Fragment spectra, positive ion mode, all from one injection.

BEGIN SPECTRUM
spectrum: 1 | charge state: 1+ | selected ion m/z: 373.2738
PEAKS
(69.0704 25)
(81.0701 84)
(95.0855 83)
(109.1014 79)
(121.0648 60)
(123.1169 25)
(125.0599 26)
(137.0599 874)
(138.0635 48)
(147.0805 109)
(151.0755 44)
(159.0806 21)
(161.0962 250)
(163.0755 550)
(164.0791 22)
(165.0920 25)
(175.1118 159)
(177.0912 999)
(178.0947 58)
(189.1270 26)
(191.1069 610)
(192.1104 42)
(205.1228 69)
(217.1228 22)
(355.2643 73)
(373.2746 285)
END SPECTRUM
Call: Composition C24H37O3+; not identified further. (p = 0.99). Elutes at 428 s.
Assigned peaks: 373.2746 precursor | 355.2643 C24H35O2+ (H2O lost) | 205.1228 C13H17O2+ (C11H20O lost) | 191.1069 C12H15O2+ (C12H22O lost) | 177.0912 C11H13O2+ (C13H24O lost) | 175.1118 C12H15O+ (C12H22O2 lost) | 163.0755 C10H11O2+ | 161.0962 C11H13O+ | 151.0755 C9H11O2+ | 147.0805 C10H11O+ | 137.0599 C8H9O2+ | 121.0648 C8H9O+ | 109.1014 C8H13+ | 95.0855 C7H11+ | 81.0701 C6H9+

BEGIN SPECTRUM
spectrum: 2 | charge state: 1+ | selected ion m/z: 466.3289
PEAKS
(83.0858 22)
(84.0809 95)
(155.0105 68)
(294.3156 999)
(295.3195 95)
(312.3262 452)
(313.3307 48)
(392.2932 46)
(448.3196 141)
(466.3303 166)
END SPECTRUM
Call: Likely formula C23H48NO6P ([M+H]+, ion C23H49NO6P+). (p = 0.97). Elutes at 423 s.
Assigned peaks: 466.3303 precursor | 448.3196 C23H47NO5P+ (H2O lost) | 392.2932 C20H43NO4P+ (C3H6O2 lost) | 312.3262 C20H42NO+ (C3H7O5P lost) | 294.3156 C20H40N+ (C3H9O6P lost) | 155.0105 C3H8O5P+ | 84.0809 C5H10N+
Structure candidates for C23H48NO6P [M+H]+, most likely first: CCCCCCCCC=CCCCCCCCCNCCOP(=O)(O)OCC(O)CO (in silico): 9% | other: 91%

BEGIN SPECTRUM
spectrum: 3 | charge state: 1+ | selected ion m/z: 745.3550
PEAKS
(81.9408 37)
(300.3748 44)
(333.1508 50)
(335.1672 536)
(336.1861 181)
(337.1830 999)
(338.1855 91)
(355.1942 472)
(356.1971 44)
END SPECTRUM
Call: Unassigned. Elutes at 420 s.

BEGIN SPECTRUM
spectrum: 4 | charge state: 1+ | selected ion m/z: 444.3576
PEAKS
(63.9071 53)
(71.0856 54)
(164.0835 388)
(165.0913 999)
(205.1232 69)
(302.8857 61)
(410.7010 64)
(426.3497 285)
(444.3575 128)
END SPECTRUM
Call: Level 4: C27H46N3O2+. Elutes at 422 s.
Assigned peaks: 444.3575 precursor | 426.3497 C27H44N3O+ (H2O lost) | 205.1232 C13H17O2+ | 165.0913 C10H13O2+ | 164.0835 C10H12O2+• | 71.0856 C5H11+

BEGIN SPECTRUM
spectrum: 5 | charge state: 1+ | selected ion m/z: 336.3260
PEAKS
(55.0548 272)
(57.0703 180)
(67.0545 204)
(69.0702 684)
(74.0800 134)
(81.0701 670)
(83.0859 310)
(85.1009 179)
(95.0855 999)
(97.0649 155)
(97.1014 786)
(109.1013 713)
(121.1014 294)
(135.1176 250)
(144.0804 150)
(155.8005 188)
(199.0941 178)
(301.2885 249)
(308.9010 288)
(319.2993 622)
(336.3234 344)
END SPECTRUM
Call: Composition C22H42NO+; not identified further. (p = 0.96). Elutes at 430 s.
Assigned peaks: 336.3234 precursor | 319.2993 C22H39O+ (NH3 lost) | 301.2885 C22H37+ (H2O + NH3 lost) | 135.1176 C10H15+ | 121.1014 C9H13+ | 109.1013 C8H13+ | 97.1014 C7H13+ | 97.0649 C6H9O+ | 95.0855 C7H11+ | 85.1009 C6H13+ | 83.0859 C6H11+ | 81.0701 C6H9+ | 69.0702 C5H9+ | 67.0545 C5H7+ | 57.0703 C4H9+ | 55.0548 C4H7+

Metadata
Species: Homo sapiens
Acquired on: Q Exactive
Method: C18 RP-UHPLC Q Exactive positive
Material: feces
Dataset: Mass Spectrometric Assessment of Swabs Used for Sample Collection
Keywords: Swab, metabolomics, GNPS, feces
MassIVE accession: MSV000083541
